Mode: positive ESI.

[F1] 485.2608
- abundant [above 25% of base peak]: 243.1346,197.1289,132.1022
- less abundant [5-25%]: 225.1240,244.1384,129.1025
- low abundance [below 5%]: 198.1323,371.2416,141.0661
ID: Main product ions: 243.1346 C11H19N2O4+, 225.1240 C11H17N2O3+, 197.1289 C10H17N2O2+, 132.1022 C6H14NO2+. The ion is C22H37N4O8+. It comes off at 2.2 min.

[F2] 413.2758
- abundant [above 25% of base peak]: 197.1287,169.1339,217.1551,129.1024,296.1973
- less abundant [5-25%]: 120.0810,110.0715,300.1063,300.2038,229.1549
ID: Main product ions: 296.1973 C15H26N3O3+, 229.1549 C11H21N2O3+, 217.1551 C10H21N2O3+, 197.1287 C10H17N2O2+, 169.1339 C9H17N2O+, 110.0715 C5H8N3+. Likely formula C20H36N4O5 ([M+H]+, ion C20H37N4O5+). It comes off at 2.5 min.

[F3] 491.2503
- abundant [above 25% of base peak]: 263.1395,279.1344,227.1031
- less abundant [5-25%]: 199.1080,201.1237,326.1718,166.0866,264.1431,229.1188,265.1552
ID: Main product ions: 279.1344 C14H19N2O4+, 263.1395 C14H19N2O3+, 227.1031 C10H15N2O4+. Likely formula C24H34N4O7 ([M+H]+, ion C24H35N4O7+). It comes off at 2.6 min.

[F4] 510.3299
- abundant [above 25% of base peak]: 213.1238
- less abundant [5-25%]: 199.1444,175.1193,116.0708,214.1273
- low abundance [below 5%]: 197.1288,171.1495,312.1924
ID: Assigned ions: 213.1238 C10H17N2O3+, 199.1444 C10H19N2O2+, 175.1193 C6H15N4O2+, 116.0708 C5H10NO2+. Likely formula C25H43N5O6 ([M+H]+, ion C25H44N5O6+). Likely class: Polypeptides. It comes off at 2.2 min.
Possible structures for C25H43N5O6 [M+H]+ (probability): CC(C)C(N)C(=O)NC(C(=O)NC(C(=O)N1CCCC1C(=O)N1CCCC1C(=O)O)C(C)C)C(C)C: 49% | CC(C)C(N)C(=O)NC(C(=O)N1CCCC1C(=O)NC(C(=O)N1CCCC1C(=O)O)C(C)C)C(C)C: 3% | other: 48%

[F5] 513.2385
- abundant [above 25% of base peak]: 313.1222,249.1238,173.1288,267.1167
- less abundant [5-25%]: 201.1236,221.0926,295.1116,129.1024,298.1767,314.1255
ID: Assigned ions: 313.1222 C14H21N2O4S+, 295.1116 C14H19N2O3S+, 249.1238 C13H17N2O3+, 221.0926 C11H13N2O3+, 201.1236 C9H17N2O3+, 173.1288 C8H17N2O2+. Likely formula C23H36N4O7S ([M+H]+, ion C23H37N4O7S+). It comes off at 2.5 min.

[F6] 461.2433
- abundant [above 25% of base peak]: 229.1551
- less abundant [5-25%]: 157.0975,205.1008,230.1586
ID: Assigned ions: 229.1551 C11H21N2O3+, 157.0975 C7H13N2O2+. The ion is C20H37N4O6S+. It comes off at 2.5 min.

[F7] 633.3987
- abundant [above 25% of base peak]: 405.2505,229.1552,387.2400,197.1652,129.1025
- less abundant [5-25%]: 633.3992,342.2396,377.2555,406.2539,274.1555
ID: Main product ions: 405.2505 C21H33N4O4+, 229.1552 C11H21N2O3+. Likely formula C32H52N6O7 ([M+H]+, ion C32H53N6O7+). It comes off at 2.6 min.

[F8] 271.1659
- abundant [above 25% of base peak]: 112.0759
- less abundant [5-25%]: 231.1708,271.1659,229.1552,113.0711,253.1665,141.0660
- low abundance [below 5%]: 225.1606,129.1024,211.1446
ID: Peaks explained: 229.1552 C11H21N2O3+, 141.0660 C6H9N2O2+, 113.0711 C5H9N2O+, 112.0759 C6H10NO+. The ion is C13H23N2O4+. It comes off at 2.4 min.

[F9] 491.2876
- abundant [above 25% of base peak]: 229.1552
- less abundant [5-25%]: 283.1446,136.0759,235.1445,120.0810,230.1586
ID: Assigned ions: 283.1446 C17H19N2O2+, 235.1445 C13H19N2O2+, 229.1552 C11H21N2O3+. Likely formula C25H38N4O6 ([M+H]+, ion C25H39N4O6+). It comes off at 2.7 min.
Possible structures for C25H38N4O6 [M+H]+ (probability): tyrosyl-l-valyl-l-prolyl-l-leucine, CC(C)CC(NC(=O)C1CCCN1C(=O)C(NC(=O)C(N)Cc1ccc(O)cc1)C(C)C)C(=O)O: 46% | CCC(C)C(NC(=O)C1CCCN1C(=O)C(NC(=O)C(N)Cc1ccc(O)cc1)C(C)C)C(=O)O (in silico): 9% | other: 45%

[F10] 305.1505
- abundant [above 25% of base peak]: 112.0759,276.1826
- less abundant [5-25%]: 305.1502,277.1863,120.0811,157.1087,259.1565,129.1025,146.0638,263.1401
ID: Fragment formulas: 263.1401 C14H19N2O3+, 112.0759 C6H10NO+. Likely formula C16H20N2O4 ([M+H]+, ion C16H21N2O4+). It comes off at 2.7 min.
Possible structures for C16H20N2O4 [M+H]+ (probability): CC(=O)N1CCCC1C(=O)NC(Cc1ccccc1)C(=O)O: 47% | other: 53%

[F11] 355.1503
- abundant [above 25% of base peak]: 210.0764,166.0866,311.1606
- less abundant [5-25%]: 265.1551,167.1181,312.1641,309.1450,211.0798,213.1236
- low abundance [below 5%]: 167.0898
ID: Assigned ions: 311.1606 C15H23N2O5+, 265.1551 C14H21N2O3+, 210.0764 C10H12NO4+, 166.0866 C9H12NO2+. Likely formula C16H22N2O7 ([M+H]+, ion C16H23N2O7+). It comes off at 2.7 min.

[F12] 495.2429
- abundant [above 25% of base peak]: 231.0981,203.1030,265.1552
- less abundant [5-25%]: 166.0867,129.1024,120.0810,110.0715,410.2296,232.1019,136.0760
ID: Fragment formulas: 410.2296 C20H32N3O6+, 265.1552 C14H21N2O3+, 231.0981 C9H15N2O5+, 203.1030 C8H15N2O4+, 166.0867 C9H12NO2+, 110.0715 C5H8N3+. Likely formula C23H34N4O8 ([M+H]+, ion C23H35N4O8+). It comes off at 2.5 min.
Possible structures for C23H34N4O8 [M+H]+ (probability): CC(C)C(NC(=O)C(CCC(=O)O)NC(=O)C(N)C(C)O)C(=O)NC(Cc1ccccc1)C(=O)O (in silico): 17% | other: 83%

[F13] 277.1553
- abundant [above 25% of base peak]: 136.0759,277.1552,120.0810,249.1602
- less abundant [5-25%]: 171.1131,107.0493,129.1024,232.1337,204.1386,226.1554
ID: Peaks explained: 249.1602 C14H21N2O2+, 232.1337 C14H18NO2+, 204.1386 C13H18NO+, 171.1131 C8H15N2O2+, 107.0493 C7H7O+. The ion is C15H21N2O3+. It comes off at 2.2 min.

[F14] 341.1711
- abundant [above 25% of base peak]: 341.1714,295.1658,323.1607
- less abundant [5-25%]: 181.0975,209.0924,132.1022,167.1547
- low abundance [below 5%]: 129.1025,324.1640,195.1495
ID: Fragment formulas: 323.1607 C16H23N2O5+, 295.1658 C15H23N2O4+, 209.0924 C10H13N2O3+, 181.0975 C9H13N2O2+, 167.1547 C10H19N2+, 132.1022 C6H14NO2+. The ion is C16H25N2O6+. It comes off at 2.3 min.

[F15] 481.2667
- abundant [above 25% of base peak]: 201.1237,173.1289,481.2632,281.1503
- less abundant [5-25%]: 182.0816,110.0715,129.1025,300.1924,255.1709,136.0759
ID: Peaks explained: 201.1237 C9H17N2O3+, 173.1289 C8H17N2O2+. Likely formula C23H36N4O7 ([M+H]+, ion C23H37N4O7+). It comes off at 2.6 min.
Possible structures for C23H36N4O7 [M+H]+ (probability): CCC(C)C(NC(=O)C(N)CO)C(=O)NC(C(=O)NC(Cc1ccc(O)cc1)C(=O)O)C(C)C (in silico): 6% | CC(C)CC(NC(=O)C(N)CO)C(=O)NC(C(=O)NC(Cc1ccc(O)cc1)C(=O)O)C(C)C (in silico): 4% | other: 90%

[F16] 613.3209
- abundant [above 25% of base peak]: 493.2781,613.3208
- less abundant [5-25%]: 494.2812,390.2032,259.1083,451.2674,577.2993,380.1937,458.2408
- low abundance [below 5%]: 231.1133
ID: No confident match or formula. It comes off at 2.3 min.

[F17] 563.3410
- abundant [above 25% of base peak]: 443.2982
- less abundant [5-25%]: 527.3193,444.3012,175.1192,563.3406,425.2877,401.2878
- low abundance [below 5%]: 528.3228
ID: Unassigned. It comes off at 2.5 min.

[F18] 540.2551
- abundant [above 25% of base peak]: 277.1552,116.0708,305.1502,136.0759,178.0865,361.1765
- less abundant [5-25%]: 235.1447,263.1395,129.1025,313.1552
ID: Assigned ions: 305.1502 C16H21N2O4+, 277.1552 C15H21N2O3+, 178.0865 C10H12NO2+, 116.0708 C5H10NO2+. Likely formula C25H37N3O10 ([M+H]+, ion C25H38N3O10+). It comes off at 2.5 min.

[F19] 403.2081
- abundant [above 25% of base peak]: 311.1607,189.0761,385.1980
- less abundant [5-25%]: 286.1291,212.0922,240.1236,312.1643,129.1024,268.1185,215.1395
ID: Assigned ions: 385.1980 C18H29N2O7+, 311.1607 C15H23N2O5+, 189.0761 C8H13O5+. Likely formula C18H30N2O8 ([M+H]+, ion C18H31N2O8+). Likely class: Carboxylic acids and derivatives. It comes off at 2.6 min.

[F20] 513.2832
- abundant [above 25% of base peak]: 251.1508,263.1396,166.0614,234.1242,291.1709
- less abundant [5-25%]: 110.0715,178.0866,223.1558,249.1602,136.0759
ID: Peaks explained: 263.1396 C14H19N2O3+, 251.1508 C12H19N4O2+, 166.0614 C7H8N3O2+. Likely formula C26H36N6O5 ([M+H]+, ion C26H37N6O5+). It comes off at 2.3 min.
Possible structures for C26H36N6O5 [M+H]+ (probability): Angiotensin I/II (5-8), CCC(C)C(N)C(=O)NC(Cc1cnc[nH]1)C(=O)N1CCCC1C(=O)NC(Cc1ccccc1)C(=O)O: 11% | CC(C)CC(N)C(=O)NC(Cc1cnc[nH]1)C(=O)N1CCCC1C(=O)NC(Cc1ccccc1)C(=O)O (in silico): 3% | other: 86%

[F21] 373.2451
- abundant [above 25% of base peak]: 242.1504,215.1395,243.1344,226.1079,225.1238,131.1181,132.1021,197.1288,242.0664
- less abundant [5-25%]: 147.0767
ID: Assigned ions: 243.1344 C11H19N2O4+, 242.1504 C11H20N3O3+, 215.1395 C10H19N2O3+. Likely formula C17H32N4O5 ([M+H]+, ion C17H33N4O5+). It comes off at 2.5 min.

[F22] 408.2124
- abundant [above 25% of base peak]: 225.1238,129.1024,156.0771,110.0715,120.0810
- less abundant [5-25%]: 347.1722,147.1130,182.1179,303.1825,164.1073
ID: Main product ions: 225.1238 C11H17N2O3+, 156.0771 C6H10N3O2+. Likely formula C20H29N3O6 ([M+H]+, ion C20H30N3O6+). It comes off at 2.5 min.

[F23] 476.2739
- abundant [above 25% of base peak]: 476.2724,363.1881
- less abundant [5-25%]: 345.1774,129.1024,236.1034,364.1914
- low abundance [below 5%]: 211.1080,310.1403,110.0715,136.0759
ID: Unknown. It comes off at 2.3 min.

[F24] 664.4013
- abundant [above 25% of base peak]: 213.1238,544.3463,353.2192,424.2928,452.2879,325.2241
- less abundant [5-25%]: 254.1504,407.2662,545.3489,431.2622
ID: Fragments: 544.3463 C24H46N7O7+, 213.1238 C10H17N2O3+. Likely formula C32H53N7O8 ([M+H]+, ion C32H54N7O8+). It comes off at 2.6 min.

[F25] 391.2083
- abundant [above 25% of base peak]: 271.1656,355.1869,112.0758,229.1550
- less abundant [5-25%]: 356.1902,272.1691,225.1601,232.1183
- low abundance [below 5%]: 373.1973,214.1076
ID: Assigned ions: 355.1869 C17H27N2O6+, 271.1656 C13H23N2O4+, 112.0758 C6H10NO+. Likely formula C17H30N2O8 ([M+H]+, ion C17H31N2O8+). Likely class: Carboxylic acids and derivatives. It comes off at 2.4 min.

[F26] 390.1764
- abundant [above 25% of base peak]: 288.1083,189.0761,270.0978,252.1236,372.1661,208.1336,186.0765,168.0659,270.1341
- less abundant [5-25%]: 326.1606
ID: Assigned ions: 288.1083 C12H18NO7+, 270.0978 C12H16NO6+, 252.1236 C13H18NO4+, 189.0761 C8H13O5+. The ion is C17H28NO9+. It comes off at 2.7 min.

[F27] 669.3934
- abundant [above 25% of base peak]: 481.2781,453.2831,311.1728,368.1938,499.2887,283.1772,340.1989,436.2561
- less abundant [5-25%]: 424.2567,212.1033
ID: Assigned ions: 453.2831 C21H37N6O5+, 368.1938 C16H26N5O5+, 340.1989 C15H26N5O4+, 283.1772 C13H23N4O3+. Likely formula C30H52N8O9 ([M+H]+, ion C30H53N8O9+). It comes off at 2.7 min.

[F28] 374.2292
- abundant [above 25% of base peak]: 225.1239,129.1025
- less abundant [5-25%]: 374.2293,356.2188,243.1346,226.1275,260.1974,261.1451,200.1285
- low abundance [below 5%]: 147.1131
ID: Main product ions: 356.2188 C17H30N3O5+, 260.1974 C12H26N3O3+, 243.1346 C11H19N2O4+, 225.1239 C11H17N2O3+. Likely formula C17H31N3O6 ([M+H]+, ion C17H32N3O6+). It comes off at 2.2 min.

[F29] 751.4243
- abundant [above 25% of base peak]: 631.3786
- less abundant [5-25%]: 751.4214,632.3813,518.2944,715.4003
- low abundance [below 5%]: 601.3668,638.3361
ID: No confident match or formula. It comes off at 2.4 min.

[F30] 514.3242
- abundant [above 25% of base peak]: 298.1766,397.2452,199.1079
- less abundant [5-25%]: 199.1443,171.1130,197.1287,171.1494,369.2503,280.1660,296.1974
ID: Likely formula C24H43N5O7 ([M+H]+, ion C24H44N5O7+). It comes off at 2.4 min.
Possible structures for C24H43N5O7 [M+H]+ (probability): CC(C)C(NC(=O)C(NC(=O)C(NC(=O)C1CCCN1C(=O)C(N)C(C)O)C(C)C)C(C)C)C(=O)O (in silico): 11% | other: 89%

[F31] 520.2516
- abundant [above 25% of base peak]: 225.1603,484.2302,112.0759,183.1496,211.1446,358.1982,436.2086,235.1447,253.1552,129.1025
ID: Peaks explained: 484.2302 C22H34N3O9+, 358.1982 C16H28N3O6+, 225.1603 C12H21N2O2+, 211.1446 C11H19N2O2+, 183.1496 C10H19N2O+, 112.0759 C6H10NO+. Likely formula C22H37N3O11 ([M+H]+, ion C22H38N3O11+). It comes off at 2.3 min.

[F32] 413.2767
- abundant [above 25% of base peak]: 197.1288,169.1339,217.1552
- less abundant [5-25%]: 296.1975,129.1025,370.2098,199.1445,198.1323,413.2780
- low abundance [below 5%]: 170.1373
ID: Peaks explained: 296.1975 C15H26N3O3+, 217.1552 C10H21N2O3+, 199.1445 C10H19N2O2+, 197.1288 C10H17N2O2+, 169.1339 C9H17N2O+. Likely formula C20H36N4O5 ([M+H]+, ion C20H37N4O5+). It comes off at 2.2 min.
Possible structures for C20H36N4O5 [M+H]+ (probability): CC(C)C(NC(=O)C(NC(=O)C(NC(=O)C1CCCN1)C(C)C)C(C)C)C(=O)O (in silico): 19% | other: 81%

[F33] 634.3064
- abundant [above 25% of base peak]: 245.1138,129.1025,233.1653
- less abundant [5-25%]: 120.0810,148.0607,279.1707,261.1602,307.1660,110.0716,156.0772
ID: Fragments: 279.1707 C15H23N2O3+, 245.1138 C10H17N2O5+, 233.1653 C14H21N2O+, 148.0607 C5H10NO4+. Likely formula C30H43N5O10 ([M+H]+, ion C30H44N5O10+). It comes off at 2.5 min.

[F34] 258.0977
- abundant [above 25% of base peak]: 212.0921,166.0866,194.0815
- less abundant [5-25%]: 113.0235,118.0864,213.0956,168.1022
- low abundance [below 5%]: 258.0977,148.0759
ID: Main product ions: 212.0921 C10H14NO4+, 194.0815 C10H12NO3+, 166.0866 C9H12NO2+. Likely formula C11H15NO6 ([M+H]+, ion C11H16NO6+). Likely class: Carboxylic acids and derivatives. It comes off at 2.2 min.

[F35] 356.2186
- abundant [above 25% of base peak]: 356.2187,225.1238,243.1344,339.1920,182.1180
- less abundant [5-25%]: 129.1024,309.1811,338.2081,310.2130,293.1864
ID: Assigned ions: 339.1920 C17H27N2O5+, 243.1344 C11H19N2O4+, 225.1238 C11H17N2O3+. The ion is C17H30N3O5+. Likely class: Carboxylic acids and derivatives. It comes off at 2.5 min.

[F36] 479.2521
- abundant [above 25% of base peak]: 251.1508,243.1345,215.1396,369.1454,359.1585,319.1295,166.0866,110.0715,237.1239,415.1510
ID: Main product ions: 369.1454 C20H21N2O5+, 251.1508 C12H19N4O2+, 243.1345 C11H19N2O4+, 215.1396 C10H19N2O3+. Likely formula C23H34N4O7 ([M+H]+, ion C23H35N4O7+). It comes off at 2.6 min.

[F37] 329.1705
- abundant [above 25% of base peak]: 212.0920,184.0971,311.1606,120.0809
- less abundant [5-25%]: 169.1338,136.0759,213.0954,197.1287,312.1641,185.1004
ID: Main product ions: 212.0920 C10H14NO4+, 184.0971 C9H14NO3+. Likely formula C15H24N2O6 ([M+H]+, ion C15H25N2O6+). It comes off at 2.6 min.
Possible structures for C15H24N2O6 [M+H]+ (probability): CC(C)C(NC(=O)C1CCCN1C(=O)CCCC(=O)O)C(=O)O (in silico): 21% | other: 79%

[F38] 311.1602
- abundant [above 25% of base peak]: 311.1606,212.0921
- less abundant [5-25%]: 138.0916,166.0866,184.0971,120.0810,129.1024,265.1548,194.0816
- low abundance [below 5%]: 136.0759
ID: Fragment formulas: 212.0921 C10H14NO4+, 166.0866 C9H12NO2+, 138.0916 C8H12NO+. The ion is C15H23N2O5+. It comes off at 2.6 min.

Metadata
Species: Pseudomonas sp. OV546
Mass spectrometer: Q Exactive
Sample metadata: extract: methanol-water (1:1); medium: R2A; method: C18 reverse phase, positive mode, Q Exactive; material: culture supernatant; strain: Pseudomonas sp. OV546
Study: Populus trees 153 microbial isolates
